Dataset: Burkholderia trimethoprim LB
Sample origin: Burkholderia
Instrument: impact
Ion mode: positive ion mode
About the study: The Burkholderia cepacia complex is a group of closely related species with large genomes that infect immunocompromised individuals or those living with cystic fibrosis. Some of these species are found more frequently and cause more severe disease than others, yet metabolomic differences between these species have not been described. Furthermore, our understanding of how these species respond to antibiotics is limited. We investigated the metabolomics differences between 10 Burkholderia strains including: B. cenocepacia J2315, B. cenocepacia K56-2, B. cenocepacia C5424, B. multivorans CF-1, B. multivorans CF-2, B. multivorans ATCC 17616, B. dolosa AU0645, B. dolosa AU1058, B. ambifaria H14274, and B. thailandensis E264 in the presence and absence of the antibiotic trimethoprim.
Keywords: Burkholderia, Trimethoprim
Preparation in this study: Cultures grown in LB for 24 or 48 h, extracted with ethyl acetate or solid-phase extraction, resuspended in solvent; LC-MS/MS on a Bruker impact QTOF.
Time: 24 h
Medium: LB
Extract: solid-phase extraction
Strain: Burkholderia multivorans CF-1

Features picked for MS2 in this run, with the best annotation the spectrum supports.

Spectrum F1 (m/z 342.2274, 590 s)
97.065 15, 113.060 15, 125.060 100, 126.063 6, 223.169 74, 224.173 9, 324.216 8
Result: The ion is C18H32NO5+. Confidence 0.95.
Annotated peaks: 324.216 = C18H30NO4+ loss of H2O; 223.169 = C14H23O2+ loss of C4H9NO3; 125.060 = C7H9O2+; 113.060 = C6H9O2+; 97.065 = C6H9O+

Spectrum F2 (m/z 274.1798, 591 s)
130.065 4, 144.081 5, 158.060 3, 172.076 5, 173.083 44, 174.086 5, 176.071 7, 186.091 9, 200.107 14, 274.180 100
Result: C17H24NO2+; most likely C17H23NO2 as [M+H]+. No structure assigned. Confidence 0.99.
Ranked candidates for C17H23NO2 [M+H]+: 0.13 CCCCCCCc1c(C)c(O)c2ccccc2[n+]1[O-] (in silico); 0.07 3-heptyl-1-hydroxy-2-methylquinolin-4-one, CCCCCCCc1c(C)n(O)c2ccccc2c1=O; 0.06 2-n-octyl-4-hydroxyquinoline N-oxide, CCCCCCCCc1cc(O)c2ccccc2[n+]1[O-]; 0.74 something else
Annotated peaks: 274.180 = C17H24NO2+ (precursor); 200.107 = C13H14NO+ loss of C4H10O; 186.091 = C12H12NO+ loss of C5H12O; 176.071 = C10H10NO2+ loss of C7H14; 173.083 = C11H11NO+•; 172.076 = C11H10NO+ loss of C6H14O; 158.060 = C10H8NO+ loss of C7H16O; 144.081 = C10H10N+ loss of C7H14O2; 130.065 = C9H8N+ loss of C8H16O2

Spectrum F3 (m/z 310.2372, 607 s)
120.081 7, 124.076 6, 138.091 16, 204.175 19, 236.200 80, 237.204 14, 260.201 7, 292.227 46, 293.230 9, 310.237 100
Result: The ion is C18H32NO3+. Confidence 0.99.
Annotated peaks: 310.237 = C18H32NO3+ (precursor); 292.227 = C18H30NO2+ loss of H2O; 260.201 = C17H26NO+ loss of CH6O2; 236.200 = C15H26NO+ loss of C3H6O2; 204.175 = C14H22N+ loss of C4H10O3; 138.091 = C8H12NO+ loss of C10H20O2; 124.076 = C7H10NO+ loss of C11H22O2; 120.081 = C8H10N+ loss of C10H22O3

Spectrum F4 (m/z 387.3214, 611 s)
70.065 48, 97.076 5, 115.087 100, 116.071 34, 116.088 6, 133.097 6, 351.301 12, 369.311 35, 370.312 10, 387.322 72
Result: The ion is C21H43N2O4+. Confidence 1.00.
Annotated peaks: 387.322 = C21H43N2O4+ (precursor); 369.311 = C21H41N2O3+ loss of H2O; 351.301 = C21H39N2O2+ loss of 2 H2O; 133.097 = C5H13N2O2+; 116.071 = C5H10NO2+; 115.087 = C5H11N2O+; 97.076 = C5H9N2+; 70.065 = C4H8N+

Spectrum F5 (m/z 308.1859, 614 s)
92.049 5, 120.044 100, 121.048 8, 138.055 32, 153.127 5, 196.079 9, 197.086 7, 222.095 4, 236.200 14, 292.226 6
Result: C17H26NO4+; most likely C17H25NO4 as [M+H]+. No structure assigned. Confidence 0.97.
Ranked candidates for C17H25NO4 [M+H]+: 0.15 O=C(CCCCCCCCCO)Nc1ccccc1C(=O)O (in silico); 0.85 something else
Annotated peaks: 236.200 = C15H26NO+ loss of C2O3; 153.127 = C10H17O+ loss of C7H9NO3; 138.055 = C7H8NO2+ loss of C10H18O2; 120.044 = C7H6NO+ loss of C10H20O3; 92.049 = C6H6N+

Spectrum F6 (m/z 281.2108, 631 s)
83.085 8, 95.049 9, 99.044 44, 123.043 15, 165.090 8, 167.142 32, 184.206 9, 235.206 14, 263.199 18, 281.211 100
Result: The ion is C17H29O3+. Confidence 0.97.
Annotated peaks: 281.211 = C17H29O3+ (precursor); 263.199 = C17H27O2+ loss of H2O; 235.206 = C16H27O+ loss of CH2O2; 167.142 = C11H19O+ loss of C6H10O2; 165.090 = C10H13O2+ loss of C7H16O; 123.043 = C7H7O2+ loss of C10H22O; 99.044 = C5H7O2+ loss of C12H22O; 95.049 = C6H7O+ loss of C11H22O2; 83.085 = C6H11+ loss of C11H18O3

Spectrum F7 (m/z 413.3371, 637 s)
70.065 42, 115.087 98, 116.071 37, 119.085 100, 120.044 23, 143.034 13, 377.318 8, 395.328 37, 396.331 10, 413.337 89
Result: C23H45N2O4+; most likely C23H44N2O4 as [M+H]+. No structure assigned. Class: Carboxylic acids and derivatives. Confidence 0.95.
Annotated peaks: 413.337 = C23H45N2O4+ (precursor); 395.328 = C23H43N2O3+ loss of H2O; 143.034 = C6H7O4+; 120.044 = C7H6NO+; 119.085 = C9H11+; 116.071 = C5H10NO2+; 115.087 = C5H11N2O+; 70.065 = C4H8N+

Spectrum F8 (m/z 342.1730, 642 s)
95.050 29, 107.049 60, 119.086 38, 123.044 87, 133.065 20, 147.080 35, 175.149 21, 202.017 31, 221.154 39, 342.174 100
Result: Best ion formula, uncertain: C17H28NO4S+. Confidence 0.82.
Annotated peaks: 342.174 = C17H28NO4S+ (precursor); 221.154 = C14H21O2+ loss of C3H7NO2S; 202.017 = C7H8NO4S+ loss of C10H20; 175.149 = C13H19+ loss of C4H9NO4S; 147.080 = C10H11O+ loss of C7H17NO3S; 133.065 = C9H9O+; 123.044 = C7H7O2+; 119.086 = C9H11+; 107.049 = C7H7O+; 95.050 = C6H7O+

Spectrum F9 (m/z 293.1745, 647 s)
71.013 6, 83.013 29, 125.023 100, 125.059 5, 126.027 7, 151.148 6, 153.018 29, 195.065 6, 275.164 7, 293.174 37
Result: The ion is C17H25O4+. Confidence 0.99.
Annotated peaks: 293.174 = C17H25O4+ (precursor); 275.164 = C17H23O3+ loss of H2O; 195.065 = C10H11O4+ loss of C7H14; 153.018 = C7H5O4+ loss of C10H20; 151.148 = C11H19+ loss of C6H6O4; 125.059 = C7H9O2+ loss of C10H16O2; 125.023 = C6H5O3+ loss of C11H20O; 83.013 = C4H3O2+; 71.013 = C3H3O2+

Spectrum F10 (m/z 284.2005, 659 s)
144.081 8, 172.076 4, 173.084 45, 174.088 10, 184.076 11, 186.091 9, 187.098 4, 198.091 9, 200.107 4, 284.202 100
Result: The ion is C19H26NO+. Confidence 1.00.
Annotated peaks: 284.202 = C19H26NO+ (precursor); 200.107 = C13H14NO+ loss of C6H12; 198.091 = C13H12NO+ loss of C6H14; 186.091 = C12H12NO+ loss of C7H14; 184.076 = C12H10NO+ loss of C7H16; 173.084 = C11H11NO+•; 172.076 = C11H10NO+ loss of C8H16; 144.081 = C10H10N+ loss of C9H16O

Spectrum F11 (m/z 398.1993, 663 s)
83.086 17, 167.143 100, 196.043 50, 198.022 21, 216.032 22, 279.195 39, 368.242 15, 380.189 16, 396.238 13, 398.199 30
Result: Precursor ion composition C20H32NO5S+; no structure assigned.
Annotated peaks: 398.199 = C20H32NO5S+ (precursor); 380.189 = C20H30NO4S+ loss of H2O; 279.195 = C17H27O3+ loss of C3H5NO2S; 216.032 = C8H10NO4S+ loss of C12H22O; 198.022 = C8H8NO3S+; 196.043 = C9H10NO2S+; 167.143 = C11H19O+; 83.086 = C6H11+

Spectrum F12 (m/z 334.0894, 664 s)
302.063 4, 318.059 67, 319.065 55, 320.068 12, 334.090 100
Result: C20H16NO2S+; most likely C20H15NO2S as [M+H]+. No structure assigned. Confidence 0.97.
Annotated peaks: 334.090 = C20H16NO2S+ (precursor); 319.065 = C19H13NO2S+•; 318.059 = C19H12NO2S+ loss of CH4; 302.063 = C19H12NOS+ loss of CH4O

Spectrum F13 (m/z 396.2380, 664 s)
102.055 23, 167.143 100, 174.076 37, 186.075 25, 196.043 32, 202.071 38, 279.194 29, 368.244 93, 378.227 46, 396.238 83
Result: The ion is C21H34NO6+. Confidence 0.93.
Annotated peaks: 396.238 = C21H34NO6+ (precursor); 378.227 = C21H32NO5+ loss of H2O; 368.244 = C20H34NO5+ loss of CO; 202.071 = C8H12NO5+ loss of C13H22O; 186.075 = C8H12NO4+; 174.076 = C7H12NO4+; 167.143 = C11H19O+; 102.055 = C4H8NO2+

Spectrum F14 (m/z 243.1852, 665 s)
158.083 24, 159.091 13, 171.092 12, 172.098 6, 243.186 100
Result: C16H23N2+; most likely C16H22N2 as [M+H]+. No structure assigned. Class: Quinolines and derivatives. Confidence 0.99.
Ranked candidates for C16H22N2 [M+H]+: 0.42 2-heptylquinolin-4-amine, CCCCCCCc1cc(N)c2ccccc2n1; 0.07 2-heptyl-4-methylquinazoline, CCCCCCCc1nc(C)c2ccccc2n1; 0.05 2-butyl-3-propylquinolin-4-amine, CCCCc1nc2ccccc2c(N)c1CCC; 0.04 2-heptyl-4-methylidene-1H-1,6-naphthyridine, C=C1C=C(CCCCCCC)Nc2ccncc21; 0.42 something else
Annotated peaks: 243.186 = C16H23N2+ (precursor); 171.092 = C11H11N2+ loss of C5H12; 159.091 = C10H11N2+ loss of C6H12; 158.083 = C10H10N2+•

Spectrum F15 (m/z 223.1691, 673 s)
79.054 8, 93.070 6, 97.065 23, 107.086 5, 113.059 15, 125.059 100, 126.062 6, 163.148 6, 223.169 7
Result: The ion is C14H23O2+. Confidence 1.00.
Annotated peaks: 223.169 = C14H23O2+ (precursor); 163.148 = C12H19+ loss of C2H4O2; 125.059 = C7H9O2+ loss of C7H14; 113.059 = C6H9O2+ loss of C8H14; 107.086 = C8H11+ loss of C6H12O2; 97.065 = C6H9O+ loss of C8H14O; 93.070 = C7H9+ loss of C7H14O2; 79.054 = C6H7+ loss of C8H16O2

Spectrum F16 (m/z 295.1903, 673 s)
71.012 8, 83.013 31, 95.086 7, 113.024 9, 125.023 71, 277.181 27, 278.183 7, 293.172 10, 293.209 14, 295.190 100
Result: C17H27O4+; most likely C17H26O4 as [M+H]+. No structure assigned. Confidence 0.93.
Annotated peaks: 295.190 = C17H27O4+ (precursor); 125.023 = C6H5O3+ loss of C11H22O; 113.024 = C5H5O3+ loss of C12H22O; 95.086 = C7H11+; 83.013 = C4H3O2+; 71.012 = C3H3O2+

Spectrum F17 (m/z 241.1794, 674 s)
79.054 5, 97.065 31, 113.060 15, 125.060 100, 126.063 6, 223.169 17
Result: The ion is C14H25O3+. Confidence 1.00.
Annotated peaks: 223.169 = C14H23O2+ loss of H2O; 125.060 = C7H9O2+ loss of C7H16O; 113.060 = C6H9O2+ loss of C8H16O; 97.065 = C6H9O+ loss of C8H16O2; 79.054 = C6H7+ loss of C8H18O3

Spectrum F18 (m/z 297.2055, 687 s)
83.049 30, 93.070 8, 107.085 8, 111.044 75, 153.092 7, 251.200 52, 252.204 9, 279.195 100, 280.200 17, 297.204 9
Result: C17H29O4+; most likely C17H28O4 as [M+H]+. No structure assigned. Confidence 0.93.
Annotated peaks: 297.204 = C17H29O4+ (precursor); 279.195 = C17H27O3+ loss of H2O; 251.200 = C16H27O2+ loss of CH2O2; 153.092 = C9H13O2+ loss of C8H16O2; 111.044 = C6H7O2+ loss of C11H22O2; 107.085 = C8H11+ loss of C9H18O4; 93.070 = C7H9+; 83.049 = C5H7O+

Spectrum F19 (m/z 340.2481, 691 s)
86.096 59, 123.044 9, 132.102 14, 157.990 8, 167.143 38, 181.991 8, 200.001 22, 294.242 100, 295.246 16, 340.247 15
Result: C19H34NO4+; most likely C19H33NO4 as [M+H]+. No structure assigned. Confidence 0.85.
Annotated peaks: 340.247 = C19H34NO4+ (precursor); 294.242 = C18H32NO2+ loss of CH2O2; 167.143 = C11H19O+ loss of C8H15NO3; 132.102 = C6H14NO2+; 123.044 = C7H7O2+; 86.096 = C5H12N+

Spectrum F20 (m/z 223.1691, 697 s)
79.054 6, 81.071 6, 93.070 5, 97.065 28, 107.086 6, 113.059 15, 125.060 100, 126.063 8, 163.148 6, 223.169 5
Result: The ion is C14H23O2+. Confidence 1.00.
Annotated peaks: 223.169 = C14H23O2+ (precursor); 163.148 = C12H19+ loss of C2H4O2; 125.060 = C7H9O2+ loss of C7H14; 113.059 = C6H9O2+ loss of C8H14; 107.086 = C8H11+ loss of C6H12O2; 97.065 = C6H9O+ loss of C8H14O; 93.070 = C7H9+ loss of C7H14O2; 81.071 = C6H9+ loss of C8H14O2; 79.054 = C6H7+ loss of C8H16O2

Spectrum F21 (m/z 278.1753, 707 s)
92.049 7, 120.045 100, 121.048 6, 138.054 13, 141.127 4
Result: C16H24NO3+; most likely C16H23NO3 as [M+H]+. No structure assigned. Confidence 0.99.
Ranked candidates for C16H23NO3 [M+H]+: 0.13 2-(nonanoylamino)benzoic acid, CCCCCCCCC(=O)Nc1ccccc1C(=O)O (in silico); 0.87 something else
Annotated peaks: 141.127 = C9H17O+ loss of C7H7NO2; 120.045 = C7H6NO+ loss of C9H18O2; 92.049 = C6H6N+ loss of C10H18O3

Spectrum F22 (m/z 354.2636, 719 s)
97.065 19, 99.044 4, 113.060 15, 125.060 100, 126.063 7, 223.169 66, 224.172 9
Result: The ion is C20H36NO4+. Confidence 0.91.
Annotated peaks: 223.169 = C14H23O2+ loss of C6H13NO2; 125.060 = C7H9O2+; 113.060 = C6H9O2+; 99.044 = C5H7O2+; 97.065 = C6H9O+

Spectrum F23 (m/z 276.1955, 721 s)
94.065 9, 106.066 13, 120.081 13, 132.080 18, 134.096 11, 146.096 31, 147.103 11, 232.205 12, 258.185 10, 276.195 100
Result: The ion is C17H26NO2+. Confidence 1.00.
Annotated peaks: 276.195 = C17H26NO2+ (precursor); 258.185 = C17H24NO+ loss of H2O; 232.205 = C16H26N+ loss of CO2; 146.096 = C10H12N+ loss of C7H14O2; 134.096 = C9H12N+ loss of C8H14O2; 132.080 = C9H10N+ loss of C8H16O2; 120.081 = C8H10N+ loss of C9H16O2; 106.066 = C7H8N+ loss of C10H18O2; 94.065 = C6H8N+ loss of C11H18O2

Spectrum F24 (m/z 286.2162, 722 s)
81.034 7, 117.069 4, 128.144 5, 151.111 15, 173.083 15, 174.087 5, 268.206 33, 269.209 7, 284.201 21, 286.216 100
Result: C19H28NO+; most likely C19H27NO as [M+H]+. No structure assigned. Confidence 0.95.
Ranked candidates for C19H27NO [M+H]+: 0.20 1-(4-methylquinolin-2-yl)nonan-1-ol, CCCCCCCCC(O)c1cc(C)c2ccccc2n1; 0.80 something else
Annotated peaks: 286.216 = C19H28NO+ (precursor); 268.206 = C19H26N+ loss of H2O; 173.083 = C11H11NO+•; 151.111 = C10H15O+ loss of C9H13N; 128.144 = C8H18N+ loss of C11H10O; 117.069 = C9H9+ loss of C10H19NO; 81.034 = C5H5O+

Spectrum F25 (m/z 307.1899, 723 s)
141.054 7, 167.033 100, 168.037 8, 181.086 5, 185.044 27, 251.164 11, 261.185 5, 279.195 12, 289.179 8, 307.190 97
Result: The ion is C18H27O4+. Confidence 1.00.
Annotated peaks: 307.190 = C18H27O4+ (precursor); 289.179 = C18H25O3+ loss of H2O; 279.195 = C17H27O3+ loss of CO; 261.185 = C17H25O2+ loss of CH2O2; 251.164 = C15H23O3+ loss of C3H4O; 181.086 = C10H13O3+ loss of C8H14O; 167.033 = C8H7O4+ loss of C10H20; 141.054 = C7H9O3+ loss of C11H18O

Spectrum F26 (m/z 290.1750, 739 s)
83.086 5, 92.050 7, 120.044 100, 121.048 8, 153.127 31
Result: Formula only (level 4): ion C17H24NO3+; adduct uncertain.
Annotated peaks: 153.127 = C10H17O+ loss of C7H7NO2; 120.044 = C7H6NO+ loss of C10H18O2; 92.050 = C6H6N+ loss of C11H18O3; 83.086 = C6H11+

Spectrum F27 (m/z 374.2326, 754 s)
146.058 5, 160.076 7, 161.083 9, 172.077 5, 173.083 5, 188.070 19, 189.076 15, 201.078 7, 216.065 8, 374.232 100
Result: The ion is C22H32NO4+. Confidence 0.97.
Annotated peaks: 374.232 = C22H32NO4+ (precursor); 216.065 = C12H10NO3+ loss of C10H22O; 201.078 = C12H11NO2+•; 188.070 = C11H10NO2+ loss of C11H22O2; 173.083 = C11H11NO+•; 161.083 = C10H11NO+•; 160.076 = C10H10NO+

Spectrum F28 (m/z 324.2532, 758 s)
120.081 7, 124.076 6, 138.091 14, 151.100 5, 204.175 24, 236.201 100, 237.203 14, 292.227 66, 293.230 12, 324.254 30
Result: Best ion formula, uncertain: C19H34NO3+. Confidence 0.87.
Annotated peaks: 324.254 = C19H34NO3+ (precursor); 292.227 = C18H30NO2+ loss of CH4O; 236.201 = C15H26NO+ loss of C4H8O2; 204.175 = C14H22N+ loss of C5H12O3; 138.091 = C8H12NO+ loss of C11H22O2; 124.076 = C7H10NO+; 120.081 = C8H10N+

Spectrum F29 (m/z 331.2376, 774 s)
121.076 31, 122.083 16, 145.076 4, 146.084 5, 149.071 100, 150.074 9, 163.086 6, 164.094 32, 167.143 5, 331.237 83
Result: Best ion formula, uncertain: C20H31N2O2+. Confidence 0.82.
Annotated peaks: 331.237 = C20H31N2O2+ (precursor); 167.143 = C11H19O+ loss of C9H12N2O; 164.094 = C9H12N2O+•; 163.086 = C9H11N2O+ loss of C11H20O; 149.071 = C8H9N2O+ loss of C12H22O; 145.076 = C9H9N2+ loss of C11H22O2; 122.083 = C7H10N2+•; 121.076 = C7H9N2+

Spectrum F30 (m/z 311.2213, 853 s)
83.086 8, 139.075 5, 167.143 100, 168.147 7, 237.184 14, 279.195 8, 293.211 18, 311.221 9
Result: The ion is C18H31O4+. Confidence 0.96.
Annotated peaks: 311.221 = C18H31O4+ (precursor); 293.211 = C18H29O3+ loss of H2O; 279.195 = C17H27O3+ loss of CH4O; 237.184 = C15H25O2+ loss of C3H6O2; 167.143 = C11H19O+ loss of C7H12O3; 139.075 = C8H11O2+ loss of C10H20O2; 83.086 = C6H11+

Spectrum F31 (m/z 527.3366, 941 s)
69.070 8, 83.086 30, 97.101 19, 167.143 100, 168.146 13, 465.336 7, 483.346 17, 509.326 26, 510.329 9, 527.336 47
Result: The ion is C32H47O6+. Confidence 0.94.
Annotated peaks: 527.336 = C32H47O6+ (precursor); 509.326 = C32H45O5+ loss of H2O; 483.346 = C31H47O4+ loss of CO2; 465.336 = C31H45O3+ loss of CH2O3; 167.143 = C11H19O+; 97.101 = C7H13+; 83.086 = C6H11+; 69.070 = C5H9+

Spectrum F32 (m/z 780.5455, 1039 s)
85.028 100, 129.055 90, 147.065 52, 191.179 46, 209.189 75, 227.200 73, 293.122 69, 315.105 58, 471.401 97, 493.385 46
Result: C40H78NO13+; most likely C40H74O13 as [M+NH4]+. No structure assigned. Confidence 0.96.
Ranked candidates for C40H74O13 [M+NH4]+: 0.43 CCCCCCCCCCCC(CC(=O)O)OC(=O)CC(CCCCCCCCCCC)OC1OC(C)C(O)C(O)C1OC1OC(C)C(O)C(O)C1O; 0.57 something else
Annotated peaks: 293.122 = C12H21O8+; 227.200 = C14H27O2+; 209.189 = C14H25O+; 191.179 = C14H23+; 147.065 = C6H11O4+; 129.055 = C6H9O3+; 85.028 = C4H5O2+

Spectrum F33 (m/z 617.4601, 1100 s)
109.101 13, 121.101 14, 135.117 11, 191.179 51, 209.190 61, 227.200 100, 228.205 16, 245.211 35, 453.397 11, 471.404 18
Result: C34H65O9+; most likely C34H64O9 as [M+H]+. No structure assigned. Confidence 0.98.
Ranked candidates for C34H64O9 [M+H]+: 0.44 CCCCCCCCCCCC(CC(=O)O)OC(=O)CC(CCCCCCCCCCC)OC1OC(C)C(O)C(O)C1O; 0.56 something else
Annotated peaks: 471.404 = C28H55O5+ loss of C6H10O4; 245.211 = C14H29O3+; 227.200 = C14H27O2+; 209.190 = C14H25O+; 191.179 = C14H23+; 135.117 = C10H15+; 121.101 = C9H13+; 109.101 = C8H13+

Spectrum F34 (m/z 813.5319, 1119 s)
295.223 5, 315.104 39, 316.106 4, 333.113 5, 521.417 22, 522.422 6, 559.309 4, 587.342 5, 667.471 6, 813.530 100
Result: C42H78NaO13+; most likely C42H78O13 as [M+Na]+. No structure assigned. Confidence 0.95.
Ranked candidates for C42H78O13 [M+Na]+: 0.08 CCCCCCCCCCCCCC(CC(=O)O)OC(=O)CC(CCCCCCCCCCC)OC1OC(C)C(O)C(O)C1OC1OC(C)C(O)C(O)C1O (in silico); 0.05 CCCCCCCCCCCCCC(CC(=O)OC(CCCCCCCCCCC)CC(=O)O)OC1OC(C)C(O)C(O)C1OC1OC(C)C(O)C(O)C1O (in silico); 0.87 something else
Annotated peaks: 813.530 = C42H78NaO13+ (precursor); 521.417 = C30H58NaO5+; 315.104 = C12H20NaO8+
